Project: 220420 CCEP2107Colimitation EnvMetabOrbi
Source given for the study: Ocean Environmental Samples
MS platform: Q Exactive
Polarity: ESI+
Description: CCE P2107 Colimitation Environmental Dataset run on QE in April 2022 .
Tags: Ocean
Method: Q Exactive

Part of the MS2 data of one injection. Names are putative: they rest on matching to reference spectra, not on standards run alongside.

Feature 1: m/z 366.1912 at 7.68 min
dominant, > 70 %:
331.154 [C19H23O5+] / 349.165 [C19H25O6+]
major, 30–70 %:
285.149 [C18H21O3+] / 303.159 [C18H23O4+] / 313.143 [C19H21O4+] / 331.191 / 349.202
minor, 10–30 %:
225.128 [C16H17O+] / 243.138 [C16H19O2+] / 257.154 [C17H21O2+] / 271.133 [C17H19O3+] / 285.185 / 289.143 [C17H21O4+] / 299.127 [C18H19O4+] / 303.195 / 313.180 / 317.139 [C18H21O5+] / 366.195 [C19H28NO6+ precursor]
Result: Ion C19H28NO6+, likely [M+NH4]+ of C19H24O6; structure open.

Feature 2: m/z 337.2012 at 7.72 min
dominant, > 70 %:
235.133 [C14H19O3+] / 337.201 [C19H29O5+ precursor]
major, 30–70 %:
151.076 [C9H11O2+]
minor, 10–30 %:
97.029 [C5H5O2+] / 175.112 [C12H15O+] / 189.128 [C13H17O+] / 207.138 [C13H19O2+] / 217.123 [C14H17O2+] / 259.133 [C16H19O3+] / 305.175 [C18H25O4+] / 319.154 / 319.191 [C19H27O4+]
trace, ≤ 10 %:
123.081 [C8H11O+] / 171.117 [C13H15+] / 213.128 / 231.138 [C15H19O2+] / 245.154 [C16H21O2+] / 320.157
Result: Composition C19H29O5+; not identified further.

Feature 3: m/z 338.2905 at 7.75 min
dominant, > 70 %:
83.086 [C6H11+]
major, 30–70 %:
89.060 / 97.101 [C7H13+] / 143.107 [C8H15O2+]
minor, 10–30 %:
81.070 [C6H9+] / 107.070 [C4H11O3+] / 111.081 [C7H11O+] / 117.055 [C5H9O3+] / 125.096 [C8H13O+] / 179.094 / 245.211 [C14H29O3+] / 303.159 / 321.169 / 321.264 [C17H37O5+]
trace, ≤ 10 %:
129.091 [C7H13O2+] / 157.122 [C9H17O2+] / 275.164 / 303.253 [C17H35O4+]
Result: Ion C17H40NO5+, likely [M+NH4]+ of C17H36O5; structure open.

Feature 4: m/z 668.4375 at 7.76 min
dominant, > 70 %:
668.438 [C36H62NO10+ precursor]
major, 30–70 %:
88.039 [C3H6NO2+]
minor, 10–30 %:
93.070 [C7H9+] / 107.086 [C8H11+] / 111.080 [C7H11O+] / 119.086 [C9H11+] / 121.101 [C9H13+] / 298.202 [C16H28NO4+] / 650.425 [C36H60NO9+]
trace, ≤ 10 %:
85.065 [C5H9O+] / 95.086 [C7H11+] / 133.101 [C10H13+] / 135.080 [C9H11O+] / 137.096 [C9H13O+] / 145.101 [C11H13+] / 155.107 [C9H15O2+] / 175.148 [C13H19+] / 280.190 [C16H26NO3+]
Result: Composition C36H62NO10+; not identified further.

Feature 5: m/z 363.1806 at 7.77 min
dominant, > 70 %:
345.170 [C20H25O5+] / 363.180 [C20H27O6+ precursor]
major, 30–70 %:
83.049 [C5H7O+] / 133.101 [C10H13+] / 149.023 [C8H5O3+] / 157.101 [C12H13+] / 161.096 [C11H13O+] / 171.117 [C13H15+] / 225.128 [C16H17O+] / 243.138 [C16H19O2+] / 257.154 [C17H21O2+] / 267.138 [C18H19O2+] / 285.149 [C18H21O3+] / 299.164 [C19H23O3+] / 313.144 [C19H21O4+] / 317.175 [C19H25O4+] / 327.159 [C20H23O4+] / 346.172
Result: Composition C20H27O6+; not identified further.

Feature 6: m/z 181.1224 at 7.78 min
dominant, > 70 %:
181.122 [C11H17O2+ precursor]
minor, 10–30 %:
135.117 [C10H15+] / 163.112 [C11H15O+]
trace, ≤ 10 %:
79.054 [C6H7+] / 81.070 [C6H9+] / 93.070 [C7H9+] / 95.086 [C7H11+] / 107.049 [C7H7O+] / 107.086 [C8H11+] / 119.086 [C9H11+] / 121.065 [C8H9O+] / 121.101 [C9H13+] / 123.080 [C8H11O+] / 125.060 [C7H9O2+] / 139.076 [C8H11O2+] / 145.101 [C11H13+] / 149.096 / 153.128 [C10H17O+]
Result: Level 2: Dihydroactinidiolide | C11H16O2 | [M+H]+ | O=C1C=C2C(C)(C)CCCC2(C)O1

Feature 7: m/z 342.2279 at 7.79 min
dominant, > 70 %:
307.191 [C18H27O4+]
major, 30–70 %:
107.086 [C8H11+] / 159.117 [C12H15+] / 187.112 [C13H15O+] / 205.123 / 207.138 [C13H19O2+] / 233.118 / 243.175 [C17H23O+] / 251.128 / 261.185 [C17H25O2+] / 271.169 [C18H23O2+] / 289.180 [C18H25O3+]
minor, 10–30 %:
135.081 [C9H11O+] / 149.096 [C10H13O+] / 161.133 [C12H17+] / 179.107 [C11H15O2+] / 247.133 [C15H19O3+] / 307.154
Result: Ion C18H32NO5+, likely [M+NH4]+ of C18H28O5; structure open.

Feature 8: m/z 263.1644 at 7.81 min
dominant, > 70 %:
263.164 [C16H23O3+ precursor]
minor, 10–30 %:
147.081 [C10H11O+] / 161.096 [C11H13O+] / 245.154 [C16H21O2+]
trace, ≤ 10 %:
83.086 [C6H11+] / 99.044 [C5H7O2+] / 119.086 [C9H11+] / 133.101 [C10H13+] / 135.080 [C9H11O+] / 157.101 [C12H13+] / 159.117 [C12H15+] / 175.112 [C12H15O+] / 185.133 [C14H17+] / 189.091 [C12H13O2+] / 203.107 [C13H15O2+] / 203.143 [C14H19O+] / 207.101 [C12H15O3+] / 217.123 [C14H17O2+]
Result: Composition C16H23O3+; not identified further.

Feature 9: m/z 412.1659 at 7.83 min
dominant, > 70 %:
278.129 [C17H16N3O+ (*Nc1ncc(-c2ccc(O)cc2)nc1Cc1ccccc1)] / 412.166 [C25H22N3O3+ precursor]
major, 30–70 %:
107.049 [C7H7O+ hydroxybenzyl]
minor, 10–30 %:
200.082 [C11H10N3O+] / 377.197
trace, ≤ 10 %:
91.054 [C7H7+ benzyl/tropylium] / 261.102 [C17H13N2O+ (*c1ncc(-c2ccc(O)cc2)nc1Cc1ccccc1)] / 288.114 [C18H14N3O+] / 299.165 / 317.138 / 317.175 / 331.191 / 345.170 / 359.185 / 363.143 / 363.181 / 377.158 / 395.164 [C25H21N3O2+•]
Result: Coelenteramide, O=C(Cc1ccc(O)cc1)Nc1ncc(-c2ccc(O)cc2)nc1Cc1ccccc1; C25H21N3O3, [M+H]+. No standard was run.
Ranked candidates for C25H21N3O3 [M+H]+: Coelenteramide, O=C(Cc1ccc(O)cc1)Nc1ncc(-c2ccc(O)cc2)nc1Cc1ccccc1: 0.96; none of these: 0.04

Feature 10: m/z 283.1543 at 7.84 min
dominant, > 70 %:
125.096 [C8H13O+] / 223.133 [C13H19O3+]
major, 30–70 %:
107.086 [C8H11+] / 181.122 [C11H17O2+]
minor, 10–30 %:
83.086 [C6H11+] / 85.029 [C4H5O2+] / 139.075 [C8H11O2+] / 141.055 [C7H9O3+] / 145.101 [C11H13+] / 149.060 [C9H9O2+] / 187.112 [C13H15O+] / 205.123 [C13H17O2+]
trace, ≤ 10 %:
83.049 [C5H7O+] / 99.044 [C5H7O2+] / 121.101 [C9H13+] / 139.112 [C9H15O+] / 163.112 [C11H15O+] / 165.091 [C10H13O2+]
Result: Composition C15H23O5+; not identified further.

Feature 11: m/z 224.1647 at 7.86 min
dominant, > 70 %:
224.165 [C13H22NO2+ precursor]
major, 30–70 %:
206.154 [C13H20NO+]
minor, 10–30 %:
164.107 [C10H14NO+]
trace, ≤ 10 %:
150.091 [C9H12NO+] / 152.107 [C9H14NO+] / 163.099 / 178.123 [C11H16NO+]
Result: Ion C13H22NO2+, likely [M+H]+ of C13H21NO2; structure open.

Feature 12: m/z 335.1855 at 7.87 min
dominant, > 70 %:
233.118 [C14H17O3+] / 335.186 [C19H27O5+ precursor]
major, 30–70 %:
97.029 [C5H5O2+]
minor, 10–30 %:
123.081 [C8H11O+] / 129.055 [C6H9O3+] / 149.060 [C9H9O2+] / 205.122 [C13H17O2+] / 219.102 [C13H15O3+] / 229.123 [C15H17O2+] / 243.138 [C16H19O2+] / 257.154 [C17H21O2+] / 261.149 [C16H21O3+] / 271.169 [C18H23O2+] / 275.164 [C17H23O3+] / 289.180 [C18H25O3+] / 299.165 [C19H23O3+] / 303.159 [C18H23O4+] / 317.175 [C19H25O4+]
Result: Composition C19H27O5+; not identified further.
